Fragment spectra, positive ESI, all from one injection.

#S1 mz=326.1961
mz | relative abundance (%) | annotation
111.0808 | 3 | 
119.0860 | 5 | C9H11+
121.1013 | 3 | 
127.0755 | 100 | C7H11O2+ loss of C10H17NO3
139.0391 | 5 | C7H7O3+ loss of C10H21NO2
151.0758 | 4 | 
153.0548 | 15 | C8H9O3+ loss of C9H19NO2
155.0704 | 6 | C8H11O3+ loss of C9H17NO2
161.0961 | 4 | 
165.0912 | 5 | C10H13O2+ loss of C7H15NO3
179.1062 | 7 | C11H15O2+ loss of C6H13NO3
207.1017 | 20 | C12H15O3+ loss of C5H13NO2
223.0957 | 5 | 
235.1696 | 4 | C15H23O2+ loss of C2H5NO3
239.1640 | 3 | 
249.1494 | 3 | 
263.1644 | 9 | C16H23O3+ loss of CH5NO2
290.1755 | 4 | C17H24NO3+ loss of 2 H2O
291.1593 | 4 | C17H23O4+ loss of H2O + NH3
291.1951 | 4 | 
309.1694 | 11 | C17H25O5+ loss of NH3
326.1980 | 15 | precursor
Annotation: Likely formula C17H24O5 ([M+NH4]+, ion C17H28NO5+). (p = 0.90). Elutes at 9.2 min.

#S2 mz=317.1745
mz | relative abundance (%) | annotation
81.0704 | 4 | C6H9+
105.0703 | 4 | C8H9+
107.0859 | 4 | C8H11+
109.0652 | 4 | C7H9O+
119.0860 | 5 | C9H11+ loss of C10H14O4
133.1013 | 7 | 
135.0806 | 4 | C9H11O+ loss of C10H14O3
137.0598 | 16 | C8H9O2+ loss of C11H16O2
145.1012 | 4 | 
159.1168 | 9 | 
161.0961 | 6 | 
187.1118 | 4 | C13H15O+ loss of C6H10O3
201.0905 | 4 | 
211.1482 | 5 | C16H19+ loss of C3H6O4
215.1071 | 4 | C14H15O2+ loss of C5H10O2
219.1147 | 7 | 
257.1537 | 11 | C17H21O2+ loss of C2H4O2
261.1123 | 6 | C15H17O4+ loss of C4H8
271.1690 | 7 | C18H23O2+ loss of CH2O2
281.1535 | 4 | C19H21O2+ loss of 2 H2O
299.1642 | 12 | C19H23O3+ loss of H2O
317.1747 | 100 | precursor
Annotation: Ion formula C19H25O4+; adduct and structure open. (p = 1.00). Elutes at 9.1 min.

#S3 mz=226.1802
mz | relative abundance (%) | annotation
81.0706 | 25 | C6H9+ loss of C7H15NO2
83.0861 | 22 | C6H11+ loss of C7H13NO2
91.0547 | 72 | C7H7+ loss of C6H17NO2
93.0707 | 11 | C7H9+ loss of C6H15NO2
95.0861 | 19 | C7H11+ loss of C6H13NO2
97.1016 | 15 | C7H13+ loss of C6H11NO2
107.0859 | 24 | C8H11+ loss of C5H13NO2
109.1019 | 12 | C8H13+ loss of C5H11NO2
111.0806 | 9 | C7H11O+ loss of C6H13NO
121.1014 | 14 | 
124.0839 | 11 | 
148.1196 | 10 | 
150.1000 | 10 | 
152.0793 | 11 | 
162.1358 | 10 | 
163.1479 | 37 | C12H19+ loss of CH5NO2
175.1078 | 18 | 
180.1745 | 73 | C12H22N+ loss of CH2O2
190.1324 | 37 | 
208.1688 | 14 | 
211.0982 | 10 | 
226.1805 | 100 | precursor
Annotation: Ion formula C13H24NO2+; adduct and structure open. (p = 0.97). Elutes at 9.1 min.

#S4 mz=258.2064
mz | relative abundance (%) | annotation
81.0705 | 10 | C6H9+ loss of C8H19NO3
83.0861 | 7 | C6H11+ loss of C8H17NO3
93.0704 | 4 | C7H9+ loss of C7H19NO3
95.0860 | 8 | C7H11+ loss of C7H17NO3
97.1018 | 5 | C7H13+ loss of C7H15NO3
107.0859 | 8 | C8H11+ loss of C6H17NO3
109.1015 | 3 | 
121.1015 | 7 | 
163.1481 | 21 | C12H19+ loss of C2H9NO3
173.1326 | 8 | C13H17+ loss of CH11NO3
180.1747 | 24 | C12H22N+ loss of C2H6O3
181.1588 | 11 | C12H21O+ loss of C2H7NO2
198.1852 | 4 | 
208.1697 | 9 | C13H22NO+ loss of CH6O2
223.1694 | 4 | 
226.1802 | 100 | C13H24NO2+ loss of CH4O
Annotation: Ion formula C14H28NO3+; adduct and structure open. Likely class: Fatty Acyls. (p = 1.00). Elutes at 9.1 min.

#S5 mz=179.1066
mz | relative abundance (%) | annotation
81.0705 | 4 | C6H9+ loss of C5H6O2
91.0551 | 5 | C7H7+ loss of C4H8O2
93.0702 | 3 | C7H9+ loss of C4H6O2
95.0495 | 3 | C6H7O+ loss of C5H8O
95.0861 | 4 | C7H11+ loss of C4H4O2
105.0703 | 12 | C8H9+ loss of C3H6O2
107.0860 | 5 | C8H11+ loss of C3H4O2
109.0652 | 5 | C7H9O+ loss of C4H6O
109.1014 | 3 | C8H13+ loss of C3H2O2
119.0855 | 10 | C9H11+ loss of C2H4O2
121.1011 | 4 | 
123.0441 | 3 | C7H7O2+ loss of C4H8
123.0804 | 3 | C8H11O+ loss of C3H4O
133.0646 | 5 | C9H9O+ loss of C2H6O
133.1012 | 14 | 
137.0962 | 6 | C9H13O+ loss of C2H2O
151.0286 | 3 | 
151.0755 | 24 | C9H11O2+ loss of C2H4
151.1115 | 3 | C10H15O+ loss of CO
161.0960 | 8 | 
161.1324 | 3 | 
179.1066 | 100 | precursor
Annotation: Ion formula C11H15O2+; adduct and structure open. (p = 1.00). Elutes at 9.1 min.

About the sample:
Source given for the study: environmental samples
MS platform: Q Exactive
Study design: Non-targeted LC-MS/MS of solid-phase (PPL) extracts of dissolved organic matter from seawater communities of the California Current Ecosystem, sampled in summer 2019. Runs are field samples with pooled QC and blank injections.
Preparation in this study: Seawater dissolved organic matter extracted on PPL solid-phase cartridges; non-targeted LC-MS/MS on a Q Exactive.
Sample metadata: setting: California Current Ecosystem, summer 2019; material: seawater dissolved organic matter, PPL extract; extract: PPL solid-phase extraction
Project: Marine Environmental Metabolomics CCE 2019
